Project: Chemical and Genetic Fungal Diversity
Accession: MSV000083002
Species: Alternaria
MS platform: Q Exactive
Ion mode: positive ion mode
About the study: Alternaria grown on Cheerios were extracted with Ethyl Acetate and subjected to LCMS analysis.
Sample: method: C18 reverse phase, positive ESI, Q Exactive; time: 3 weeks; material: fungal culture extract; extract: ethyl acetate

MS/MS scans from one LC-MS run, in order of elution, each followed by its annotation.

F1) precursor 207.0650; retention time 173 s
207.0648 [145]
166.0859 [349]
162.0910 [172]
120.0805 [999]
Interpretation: Unassigned.

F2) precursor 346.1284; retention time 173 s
346.1282 [168] (C18H20NO6+ precursor)
328.1175 [28]
286.0784 [21]
285.0753 [190] (C16H13O5+ loss of C2H7NO)
257.0806 [78] (C15H13O4+ loss of C3H7NO2)
223.0791 [77]
222.0758 [999] (C11H12NO4+)
221.0441 [42] (C11H9O5+)
203.0335 [43] (C11H7O4+)
195.0990 [23]
187.1441 [70]
178.0495 [51] (C9H8NO3+)
165.0883 [23]
153.0882 [21]
151.0389 [61] (C8H7O3+)
123.1167 [20]
109.1013 [21]
102.0912 [66] (C5H12NO+)
86.0962 [28]
Interpretation: Likely formula C18H19NO6 ([M+H]+, ion C18H20NO6+).

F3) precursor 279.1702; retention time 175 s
279.1694 [77] (C15H23N2O3+ precursor)
261.0755 [53]
243.1012 [20]
233.1651 [20]
219.0651 [23]
191.0699 [36]
171.1252 [52]
132.1018 [35]
123.1166 [38]
121.0840 [47]
120.0806 [999] (C8H10N+)
95.0854 [31]
86.0963 [110] (C5H12N+)
81.0698 [39]
67.0543 [21]
58.0653 [32]
Interpretation: Likely formula C15H22N2O3 ([M+H]+, ion C15H23N2O3+).

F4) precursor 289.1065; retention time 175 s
289.1065 [28] (C16H17O5+ precursor)
271.0963 [172] (C16H15O4+ loss of H2O)
271.0603 [36]
243.1013 [38]
243.0649 [27]
243.0173 [80]
239.1247 [21]
228.0777 [21]
225.1093 [48]
195.0986 [140]
189.0752 [42] (C8H13O5+)
189.0544 [128] (C11H9O3+)
181.0831 [26]
166.0577 [56]
165.0872 [79]
165.0544 [999] (C9H9O3+)
163.0724 [181]
163.0387 [46] (C9H7O3+)
155.0701 [96] (C8H11O3+)
151.0724 [61]
145.0493 [47] (C6H9O4+)
143.0942 [20]
138.0630 [37]
137.0596 [749] (C8H9O2+)
113.0596 [31]
109.0646 [66] (C7H9O+)
109.0283 [43] (C6H5O2+)
99.0440 [32]
Interpretation: Likely formula C16H16O5 ([M+H]+, ion C16H17O5+).
Chance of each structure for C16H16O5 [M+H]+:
- 24% Ascomfuran A, COc1cc(O)c2c(c1)COC2c1c(O)cc(C)cc1O
- 76% other

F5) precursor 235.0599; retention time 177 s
235.0598 [154] (C12H11O5+ precursor)
218.0526 [58]
217.0851 [98]
217.0493 [999] (C12H9O4+ loss of H2O)
193.0492 [28]
191.0699 [24]
190.0580 [23]
189.0897 [30]
189.0544 [474] (C11H9O3+ loss of CH2O2)
175.0750 [34]
151.0388 [42] (C8H7O3+ loss of C4H4O2)
Interpretation: The ion is C12H11O5+. May be an in-source fragment.

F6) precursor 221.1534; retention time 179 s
221.1524 [219] (C14H21O2+ precursor)
204.0649 [128]
203.1428 [352] (C14H19O+ loss of H2O)
203.0691 [117]
193.0855 [110]
185.1325 [68] (C14H17+ loss of 2 H2O)
181.0494 [137]
178.1219 [69]
177.1269 [92] (C12H17O+ loss of C2H4O)
175.1479 [146] (C13H19+ loss of CH2O2)
175.0750 [129]
161.1323 [93] (C12H17+ loss of C2H4O2)
161.0595 [290]
159.1167 [97] (C12H15+ loss of C2H6O2)
151.0736 [75]
147.1166 [70] (C11H15+ loss of C3H6O2)
145.1011 [85] (C11H13+ loss of C3H8O2)
135.0440 [112] (C8H7O2+ loss of C6H14)
133.1010 [115] (C10H13+ loss of C4H8O2)
121.1010 [999]
119.0854 [141] (C9H11+)
119.0491 [79] (C8H7O+)
111.0439 [116] (C6H7O2+)
109.1011 [89] (C8H13+)
105.0698 [87] (C8H9+)
101.0597 [101] (C5H9O2+)
95.0854 [271] (C7H11+)
93.0698 [140] (C7H9+)
Interpretation: The ion is C14H21O2+.

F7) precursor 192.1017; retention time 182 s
192.1014 [999] (C11H14NO2+ precursor)
175.0580 [7]
174.0895 [17]
174.0547 [90]
173.0958 [11]
169.9733 [8]
168.9774 [12]
165.0540 [9]
164.1066 [11] (C10H14NO+ loss of CO)
151.0749 [7] (C9H11O2+ loss of C2H3N)
151.0389 [11]
150.0910 [8] (C9H12NO+ loss of C2H2O)
149.0791 [8]
148.0754 [154] (C9H10NO+ loss of C2H4O)
147.1169 [6]
147.0801 [7] (C10H11O+ loss of CH3NO)
145.1008 [8]
137.0175 [24]
136.0755 [22] (C8H10NO+ loss of C3H4O)
133.1009 [16] (C10H13+ loss of CHNO2)
133.0646 [6] (C9H9O+ loss of C2H5NO)
131.0854 [11] (C10H11+ loss of CH3NO2)
131.0489 [7] (C9H7O+ loss of C2H7NO)
123.0442 [7] (C7H7O2+ loss of C4H7N)
119.0854 [7] (C9H11+ loss of C2H3NO2)
105.0697 [9] (C8H9+ loss of C3H5NO2)
102.0911 [12]
56.9650 [10]
Interpretation: The ion is C11H14NO2+.

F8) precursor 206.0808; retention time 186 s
206.0810 [32] (C11H12NO3+ precursor)
188.0703 [195] (C11H10NO2+ loss of H2O)
188.0343 [49]
164.0703 [161] (C9H10NO2+ loss of C2H2O)
160.0753 [34]
146.0598 [66] (C9H8NO+ loss of C2H4O2)
120.0806 [128] (C8H10N+ loss of C3H2O3)
119.0684 [45]
118.0649 [999] (C8H8N+ loss of C3H4O3)
91.0541 [20]
Interpretation: Likely formula C11H11NO3 ([M+H]+, ion C11H12NO3+).
Chance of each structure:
- 30% 2-acetamido-3-phenylprop-2-enoic acid, CC(=O)NC(=Cc1ccccc1)C(=O)O as [M+H]+
- 4% 2-acetamido-3-hydroxy-3-phenylpropanoic acid, CC(=O)NC(C(=O)O)C(O)c1ccccc1 as [M+H-H2O]+
- 3% 3-acetamido-2-phenylprop-2-enoic acid, CC(=O)NC=C(C(=O)O)c1ccccc1 as [M+H]+
- 63% other

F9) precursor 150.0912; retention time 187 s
150.0911 [999] (C9H12NO+ precursor)
133.1011 [7]
133.0645 [8] (C9H9O+ loss of NH3)
132.0806 [25] (C9H10N+ loss of H2O)
123.0801 [16] (C8H11O+ loss of HCN)
123.0439 [8]
122.0962 [69] (C8H12N+ loss of CO)
109.0646 [8] (C7H9O+ loss of C2H3N)
108.0444 [6]
107.0853 [11] (C8H11+ loss of HNCO)
107.0681 [8]
106.0650 [194] (C7H8N+ loss of C2H4O)
105.0698 [30] (C8H9+ loss of CH3NO)
105.0333 [18] (C7H5O+ loss of C2H7N)
95.0855 [9] (C7H11+ loss of C2HNO)
95.0490 [14] (C6H7O+ loss of C3H5N)
94.0650 [8] (C6H8N+ loss of C3H4O)
93.0698 [14] (C7H9+ loss of C2H3NO)
91.0540 [9] (C7H7+ loss of C2H5NO)
87.0039 [7]
84.0557 [8]
83.0490 [23] (C5H7O+ loss of C4H5N)
82.0650 [9] (C5H8N+ loss of C4H4O)
81.0698 [10] (C6H9+ loss of C3H3NO)
80.0493 [35] (C5H6N+ loss of C4H6O)
79.0541 [12] (C6H7+ loss of C3H5NO)
68.0495 [9] (C4H6N+ loss of C5H6O)
67.0542 [14] (C5H7+ loss of C4H5NO)
Interpretation: The ion is C9H12NO+.

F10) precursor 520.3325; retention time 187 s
503.3059 [109] (C22H47O12+ loss of NH3)
221.1380 [33] (C10H21O5+ (*CCOCCOCCOCCOCCO))
177.1119 [171] (C8H17O4+ (*CCOCCOCCOCCO))
133.0858 [582] (C6H13O3+ (*CCOCCOCCO))
131.0702 [29] (C6H11O3+)
116.1067 [25]
107.0700 [23]
89.0596 [999] (C4H9O2+ (*CCOCCO))
87.0440 [84] (C4H7O2+)
Interpretation: undecaethylene glycol, C22H46O12, [M+NH4]+, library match (level 2). SMILES OCCOCCOCCOCCOCCOCCOCCOCCOCCOCCOCCO

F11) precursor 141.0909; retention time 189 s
141.0909 [289] (C8H13O2+ precursor)
131.9737 [26]
123.0802 [295] (C8H11O+ loss of H2O)
123.0441 [30]
118.9620 [24]
117.9660 [29]
115.0388 [30]
113.9636 [49]
113.0959 [183] (C7H13O+ loss of CO)
100.0392 [37]
97.0647 [77] (C6H9O+ loss of C2H4O)
96.0887 [56]
95.0854 [999] (C7H11+ loss of CH2O2)
95.0490 [53] (C6H7O+ loss of C2H6O)
93.0698 [35]
86.0680 [48]
85.0646 [866] (C5H9O+ loss of C3H4O)
83.0854 [28]
81.0698 [180] (C6H9+ loss of C2H4O2)
81.0334 [43] (C5H5O+ loss of C3H8O)
72.0806 [27]
71.0491 [29]
70.0650 [25]
69.0699 [36]
67.0542 [173] (C5H7+ loss of C3H6O2)
60.0445 [67]
57.0337 [53] (C3H5O+ loss of C5H8O)
55.0545 [60] (C4H7+ loss of C4H6O2)
Interpretation: The ion is C8H13O2+.

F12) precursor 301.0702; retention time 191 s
301.0700 [328] (C16H13O6+ precursor)
283.1068 [29]
283.0593 [72] (C16H11O5+ loss of H2O)
259.0596 [198] (C14H11O5+ loss of C2H2O)
243.0283 [42] (C13H7O5+ loss of C3H6O)
218.0525 [67]
217.0491 [999] (C12H9O4+ loss of C4H4O2)
189.0543 [108] (C11H9O3+)
151.0726 [25]
139.0726 [23]
123.1168 [29]
102.0911 [25]
Interpretation: The ion is C16H13O6+.

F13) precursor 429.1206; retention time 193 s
412.2838 [73]
292.1255 [102]
291.1221 [955] (C16H19O5+)
273.1117 [285] (C16H17O4+)
245.1172 [83] (C15H17O3+)
235.1437 [67]
214.1072 [115]
205.0493 [173] (C11H9O4+)
195.0285 [549] (C9H7O5+)
193.0493 [535] (C10H9O4+)
189.0546 [85] (C11H9O3+)
177.0545 [95] (C10H9O3+)
169.0492 [336] (C8H9O4+)
167.0336 [641] (C8H7O4+)
151.0386 [152] (C8H7O3+)
141.0908 [156] (C8H13O2+)
136.0756 [128]
124.0834 [61]
123.0802 [999] (C8H11O+)
123.0439 [264] (C7H7O2+)
105.0698 [64] (C8H9+)
99.0804 [56] (C6H11O+)
95.0854 [810] (C7H11+)
81.0698 [376] (C6H9+)
81.0334 [151] (C5H5O+)
72.0808 [56]
67.0542 [74] (C5H7+)
55.0544 [76] (C4H7+)
Interpretation: Likely formula C19H24O9S ([M+H]+, ion C19H25O9S+). Class: Macrolides and analogues.

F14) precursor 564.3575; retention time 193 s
547.3325 [72] (C24H51O13+ loss of NH3)
221.1386 [25] (C10H21O5+ (*CCOCCOCCOCCOCCO))
177.1118 [165] (C8H17O4+ (*CCOCCOCCOCCO))
175.0963 [21] (C8H15O4+)
134.0889 [20]
133.0857 [607] (C6H13O3+ (*CCOCCOCCO))
131.0699 [34] (C6H11O3+)
130.0861 [22]
107.0700 [24]
90.0630 [24]
89.0595 [999] (C4H9O2+ (*CCOCCO))
87.0439 [88] (C4H7O2+)
Interpretation: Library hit: dodecaethylene glycol; C24H50O13; [M+NH4]+; OCCOCCOCCOCCOCCOCCOCCOCCOCCOCCOCCOCCO.

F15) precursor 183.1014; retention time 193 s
183.1013 [999] (C10H15O3+ precursor)
167.0701 [19] (C9H11O3+ loss of CH4)
165.0907 [92] (C10H13O2+ loss of H2O)
159.9689 [21]
152.0785 [22]
151.0751 [343] (C9H11O2+ loss of CH4O)
147.0801 [19] (C10H11O+ loss of 2 H2O)
141.0544 [24] (C7H9O3+ loss of C3H6)
139.0751 [34] (C8H11O2+ loss of C2H4O)
137.0959 [33] (C9H13O+ loss of CH2O2)
131.9740 [21]
127.0388 [18] (C6H7O3+ loss of C4H8)
125.0596 [45] (C7H9O2+ loss of C3H6O)
123.0802 [46] (C8H11O+ loss of C2H4O2)
123.0438 [132] (C7H7O2+ loss of C3H8O)
119.0854 [30] (C9H11+ loss of CH2O2 + H2O)
113.9635 [56]
111.0439 [77] (C6H7O2+ loss of C4H8O)
109.1010 [17] (C8H13+ loss of C2H2O3)
109.0282 [17] (C6H5O2+ loss of C4H10O)
97.0646 [18] (C6H9O+ loss of C4H6O2)
95.0854 [36] (C7H11+ loss of C3H4O3)
95.0490 [33] (C6H7O+ loss of C4H8O2)
93.0698 [31] (C7H9+ loss of C3H6O3)
83.0490 [22] (C5H7O+)
81.0697 [19] (C6H9+)
67.0542 [25] (C5H7+)
55.0544 [24] (C4H7+)
Interpretation: The ion is C10H15O3+.

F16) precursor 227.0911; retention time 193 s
227.0913 [176] (C11H15O5+ precursor)
209.1199 [44]
209.0806 [297] (C11H13O4+ loss of H2O)
183.1013 [500] (C10H15O3+ loss of CO2)
183.0656 [104] (C9H11O4+ loss of C2H4O)
181.9506 [40]
180.1013 [39]
177.0544 [50] (C10H9O3+ loss of CH6O2)
167.1062 [64]
167.0700 [156] (C9H11O3+ loss of C2H4O2)
165.0884 [51]
163.9398 [53]
153.0907 [46] (C9H13O2+ loss of C2H2O3)
152.0788 [44]
151.0751 [999] (C9H11O2+ loss of C2H4O3)
150.0911 [270]
149.0596 [39]
141.0544 [35]
139.0753 [43] (C8H11O2+ loss of C3H4O3)
127.0388 [46] (C6H7O3+)
125.0960 [67] (C8H13O+)
121.1010 [34]
109.1010 [40] (C8H13+)
107.0854 [49] (C8H11+)
95.0855 [35]
93.0697 [42] (C7H9+)
86.0963 [38]
81.0697 [40]
Interpretation: Likely formula C11H14O5 ([M+H]+, ion C11H15O5+).
Chance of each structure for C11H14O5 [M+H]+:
- 7% COC1=CC(=O)OC2(C)OCC(C)C(O)=C12
- 3% Sarracenin, COC(=O)C1=COC2OC3CC1C2C(C)O3
- 3% COC(=O)C1=COC2OC3OC(C)CC2C13
- 87% other

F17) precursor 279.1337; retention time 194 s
279.1317 [61] (C14H19N2O4+ precursor)
261.0753 [50]
243.0646 [78]
234.1315 [72]
233.1281 [943] (C13H17N2O2+ loss of CH2O2)
219.0654 [32]
217.0839 [32]
215.0700 [35]
206.1367 [68]
205.1332 [999] (C12H17N2O+ loss of C2H2O3)
202.1070 [35]
177.0656 [109] (C9H9N2O2+)
171.1254 [33]
165.0656 [65] (C8H9N2O2+)
149.0706 [138] (C8H9N2O+)
149.0231 [57] (C8H5O3+)
148.0390 [381] (C8H6NO2+)
136.0392 [48] (C7H6NO2+)
123.1167 [95] (C9H15+)
120.0443 [73] (C7H6NO+)
109.1010 [57] (C8H13+)
108.0442 [63] (C6H6NO+)
98.0963 [106] (C6H12N+)
95.0854 [103] (C7H11+)
94.0649 [36]
81.0698 [142] (C6H9+)
69.0699 [54] (C5H9+)
67.0542 [74] (C5H7+)
Interpretation: Tentative composition C14H19N2O4+.

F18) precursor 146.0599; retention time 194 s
146.0598 [664] (C9H8NO+ precursor)
124.0149 [21]
123.9642 [66]
122.0191 [115]
119.0854 [70]
119.0684 [66]
118.0650 [999] (C8H8N+ loss of CO)
117.0697 [37]
105.0697 [30]
100.1120 [43]
100.0756 [22]
99.0439 [21]
91.0541 [106] (C7H7+ loss of C2HNO)
Interpretation: The ion is C9H8NO+. Class: Indoles and derivatives.

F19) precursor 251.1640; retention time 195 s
251.1633 [442] (C15H23O3+ precursor)
234.1476 [402]
233.1525 [536] (C15H21O2+ loss of H2O)
233.0799 [266]
215.1428 [289] (C15H19O+ loss of 2 H2O)
206.1534 [315]
205.1586 [192] (C14H21O+ loss of CH2O2)
205.0851 [224]
191.0700 [415]
189.1273 [180] (C13H17O+ loss of C2H6O2)
187.1480 [240] (C14H19+ loss of CH2O2 + H2O)
177.0908 [228] (C11H13O2+ loss of C4H10O)
175.1114 [207] (C12H15O+ loss of C3H8O2)
149.0957 [161] (C10H13O+)
147.1166 [151] (C11H15+)
145.1010 [271] (C11H13+)
133.1009 [166] (C10H13+)
121.1010 [206]
119.0854 [183] (C9H11+)
117.0910 [147] (C6H13O2+)
107.0853 [173] (C8H11+)
105.0698 [163] (C8H9+)
95.0854 [305] (C7H11+)
93.0697 [177] (C7H9+)
91.0541 [260] (C7H7+)
83.0490 [160] (C5H7O+)
81.0698 [151] (C6H9+)
59.0493 [999] (C3H7O+)
Interpretation: Likely formula C15H22O3 ([M+H]+, ion C15H23O3+).

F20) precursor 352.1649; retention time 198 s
352.1652 [157] (C20H22N3O3+ precursor)
206.1004 [26]
205.0969 [405] (C11H13N2O2+ (*NC(Cc1c[nH]c2ccccc12)C(=O)O))
202.0672 [32]
189.0738 [37]
188.0703 [556] (C11H10NO2+ (*C(Cc1c[nH]c2ccccc12)C(=O)O))
183.1007 [28]
175.0864 [53] (C10H11N2O+)
165.0894 [29]
159.0915 [34] (C10H11N2+ tryptophan immonium)
146.0598 [42] (C9H8NO+)
139.0725 [31]
121.0840 [44]
120.0806 [999] (C8H10N+ phenylalanine immonium)
98.0962 [24]
Interpretation: Neutral formula C20H21N3O3 ([M+H]+); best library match H-phe-trp-oh, SMILES NC(Cc1ccccc1)C(=O)NC(Cc1c[nH]c2ccccc12)C(=O)O. A positional isomer or stereoisomer could give the same spectrum.

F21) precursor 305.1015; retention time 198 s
305.1006 [229] (C16H17O6+ precursor)
288.0939 [63]
287.0906 [760] (C16H15O5+ loss of H2O)
287.0555 [66]
260.0993 [79]
259.0961 [999] (C15H15O4+ loss of CH2O2)
241.0856 [58] (C15H13O3+ loss of CH2O2 + H2O)
231.1010 [39]
221.0441 [422] (C11H9O5+ loss of C5H8O)
203.0336 [226] (C11H7O4+)
193.0493 [132] (C10H9O4+)
189.0907 [47] (C12H13O2+)
181.0829 [54]
177.0543 [139] (C10H9O3+)
175.0387 [251] (C10H7O3+)
164.0701 [151]
163.0726 [42]
144.0441 [38]
139.0388 [51] (C7H7O3+)
136.0755 [88]
123.0803 [90] (C8H11O+)
123.0440 [44] (C7H7O2+)
114.0628 [50]
113.0595 [507] (C6H9O2+)
99.0439 [44] (C5H7O2+)
95.0854 [103] (C7H11+)
83.0490 [81] (C5H7O+)
55.0545 [97] (C4H7+)
Interpretation: The ion is C16H17O6+.

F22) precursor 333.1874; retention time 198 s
301.1613 [23]
293.0577 [39]
291.1561 [43]
288.0523 [27]
285.0753 [20]
271.1509 [24]
270.0418 [23]
239.1247 [113] (C9H15N6O2+ loss of C3H10O3)
226.1123 [23]
225.1091 [405]
207.0984 [51]
195.0986 [185]
177.0880 [87] (C7H9N6+)
165.0883 [126] (C6H9N6+)
164.0770 [30]
163.0723 [999] (C6H7N6+)
123.0438 [32]
121.0646 [46] (C8H9O+)
Interpretation: Likely formula C12H24N6O5 ([M+H]+, ion C12H25N6O5+).
Chance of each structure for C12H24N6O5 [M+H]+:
- 47% COCN(COC)c1nc(NCO)nc(N(COC)COC)n1
- 30% COCNc1nc(N(CO)COC)nc(N(COC)COC)n1
- 23% other
